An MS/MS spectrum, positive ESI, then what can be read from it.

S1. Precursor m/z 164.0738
100.0756 | 1000 "C5H10NO+ (CH4OS lost)"
72.0808 | 265 "C4H10N+ (C2H4O2S lost)"
164.0711 | 129
55.9347 | 120
136.0789 | 85 "C5H14NOS+ (CO lost)"
90.9475 | 77
119.0527 | 75 "C5H11OS+ (CH3NO lost)"
123.9454 | 71
70.0652 | 70 "C4H8N+ (C2H6O2S lost)"
105.9346 | 57
136.9534 | 38
94.0429 | 34
60.9344 | 34
112.8433 | 32
Call: The ion is C6H14NO2S+. Confidence 1.00. RT = 7.0 min

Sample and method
Sample origin: Homo sapiens
Sample metadata: treatment: vegan diet; material: stool; method: LC-MS/MS positive, data-dependent MS2 setting IE1; extract: lyophilized
Data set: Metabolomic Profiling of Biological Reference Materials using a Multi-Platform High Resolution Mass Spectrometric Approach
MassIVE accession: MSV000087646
